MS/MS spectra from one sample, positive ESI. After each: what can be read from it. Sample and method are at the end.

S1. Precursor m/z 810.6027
{74.0126, 4} {86.0973, 20}(C5H12N+) {89.0602, 6} {91.9282, 21} {91.9344, 10} {184.0737, 100} {185.0768, 5} {228.7397, 5} {260.8880, 5} {305.2067, 5} {323.0358, 5} {373.1272, 5} {448.0747, 4} {468.0534, 5} {475.4531, 5}(C32H59O2+) {557.3073, 5} {708.7438, 5} {755.3741, 6}
Identity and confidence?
[M+H]+ of PC 38:4, C46H84NO8P (rule-based lipid annotation). It comes off at 104 s.

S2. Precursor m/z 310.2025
{59.0501, 18}(C3H7O+) {59.0613, 12} {60.0817, 5}(C3H10N+) {74.0974, 6}(C4H12N+) {75.0450, 23}(C3H7O2+) {81.0708, 7}(C6H9+) {85.0292, 100}(C4H5O2+) {87.0448, 6}(C4H7O2+) {88.1129, 7}(C5H14N+) {93.0705, 6}(C7H9+) {98.0974, 6}(C6H12N+) {103.0761, 48}(C5H11O2+) {119.0497, 6}(C8H7O+) {121.1017, 7}(C9H13+) {131.1071, 6}(C7H15O2+) {209.1173, 6}(C12H17O3+) {251.1285, 6}(C14H19O4+ loss of C3H9N) {310.2022, 40}(C17H28NO4+ precursor)
What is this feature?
CAR 10:3, C17H27NO4, [M+H]+; acylcarnitine by its class-specific fragments. The chain is known only by its carbons and double bonds. It comes off at 107 s.

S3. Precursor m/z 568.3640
{59.0613, 31} {60.0817, 7}(C3H10N+) {74.0972, 3} {86.0972, 21}(C5H12N+) {88.1128, 6}(C5H14N+) {102.0920, 3} {104.1076, 59}(C5H14NO+) {125.0000, 11}(C2H6O4P+) {184.0737, 100} {194.0823, 4}(C10H12NO3+) {389.1707, 5} {417.2035, 9} {518.3256, 26}(C26H49NO7P+ loss of CH6O2) {519.3259, 3} {536.3356, 13}(C26H51NO8P+ loss of CH4O) {550.3520, 14}(C27H53NO8P+ loss of H2O) {551.3555, 3} {568.3647, 6}(C27H55NO9P+ precursor)
Annotation?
Likely formula C27H54NO9P ([M+H]+, ion C27H55NO9P+). Class: Glycerophospholipids. It comes off at 110 s.
Candidates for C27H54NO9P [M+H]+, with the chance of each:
  0.14 COC(=O)CCCCCCCCCCCCCCCCC(=O)OCC(O)COP(=O)([O-])OCC[N+](C)(C)C (in silico)
  0.86 none of these

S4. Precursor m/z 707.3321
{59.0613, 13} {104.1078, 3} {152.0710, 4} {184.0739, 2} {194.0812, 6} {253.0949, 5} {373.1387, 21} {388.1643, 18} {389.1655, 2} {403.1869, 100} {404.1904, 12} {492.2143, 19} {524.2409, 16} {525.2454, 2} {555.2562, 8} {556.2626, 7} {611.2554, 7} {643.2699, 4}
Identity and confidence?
Not annotated. It comes off at 110 s.

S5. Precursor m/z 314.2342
{59.0613, 61} {60.0817, 8}(C3H10N+) {69.0707, 4} {74.0972, 6}(C4H12N+) {85.0292, 100}(C4H5O2+) {86.0325, 3} {88.1127, 6}(C5H14N+) {103.0396, 11}(C4H7O3+) {133.0652, 5}(C9H9O+) {227.1180, 13} {241.0973, 6} {255.1133, 19} {255.1579, 8} {269.1284, 4} {283.1082, 10} {287.1391, 5} {297.1242, 4} {314.2329, 52}(C17H32NO4+ precursor)
Which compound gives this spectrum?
CAR 10:1, C17H31NO4, [M+H]+; acylcarnitine by its class-specific fragments. Double-bond position and branching are not determined. It comes off at 111 s.

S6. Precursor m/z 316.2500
{59.0613, 10} {60.0817, 8}(C3H10N+) {74.0972, 2} {85.0291, 100}(C4H5O2+) {86.0325, 4} {88.1128, 4} {102.1283, 2} {135.0809, 3} {144.1022, 3} {155.1433, 3} {159.0805, 4} {257.1750, 7}(C14H25O4+ loss of C3H9N) {316.2487, 45}(C17H34NO4+ precursor)
What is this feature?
[M+H]+ of CAR 10:0, C17H33NO4 (rule-based lipid annotation). Branching and the place of the chain on the backbone are not determined. It comes off at 117 s.

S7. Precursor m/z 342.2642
{59.0614, 20} {60.0818, 10}(C3H10N+) {74.0973, 6}(C4H12N+) {81.0708, 5}(C6H9+) {85.0292, 100}(C4H5O2+) {88.1128, 50}(C5H14N+) {91.9323, 9} {95.0862, 3} {99.0449, 12}(C5H7O2+) {109.1017, 2} {163.1483, 2} {181.1587, 3} {270.2434, 2} {283.1909, 5}(C16H27O4+ loss of C3H9N) {301.1406, 7} {342.2644, 58}(C19H36NO4+ precursor)
Which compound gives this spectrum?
Lipid: CAR 12:1 (C19H35NO4, [M+H]+). It comes off at 126 s.

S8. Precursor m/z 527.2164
{57.0708, 4} {71.0500, 12}(C4H7O+) {83.0499, 37}(C5H7O+) {101.0604, 7}(C5H9O2+) {113.0005, 3} {127.0159, 100}(C2H8O4P+) {179.0470, 10}(C6H12O4P+) {189.0315, 57}(C7H10O4P+) {190.0349, 3} {197.0578, 8}(C6H14O5P+) {227.0681, 59}(C7H16O6P+) {228.0717, 3} {241.0627, 18}(C11H14O4P+) {245.0940, 26}(C11H18O4P+) {246.0982, 2} {401.2094, 40}(C20H34O6P+) {402.2129, 6} {527.2180, 54}(C22H41O10P2+ precursor)
Which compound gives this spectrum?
Likely formula C22H40O10P2 ([M+H]+, ion C22H41O10P2+). It comes off at 128 s.
Candidates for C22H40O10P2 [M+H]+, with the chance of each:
  0.13 COP(=O)(OC)OCC(CO)(CO)COP(=O)(OC)Oc1ccc(C(C)(C)C)cc1C(C)(C)C (in silico)
  0.04 COP(=O)(OC)OCC(CO)(CO)COP(=O)(OC)Oc1c(C(C)(C)C)cccc1C(C)(C)C (in silico)
  0.83 none of these

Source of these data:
Source: Homo sapiens
MS platform: Q-Exactive
Study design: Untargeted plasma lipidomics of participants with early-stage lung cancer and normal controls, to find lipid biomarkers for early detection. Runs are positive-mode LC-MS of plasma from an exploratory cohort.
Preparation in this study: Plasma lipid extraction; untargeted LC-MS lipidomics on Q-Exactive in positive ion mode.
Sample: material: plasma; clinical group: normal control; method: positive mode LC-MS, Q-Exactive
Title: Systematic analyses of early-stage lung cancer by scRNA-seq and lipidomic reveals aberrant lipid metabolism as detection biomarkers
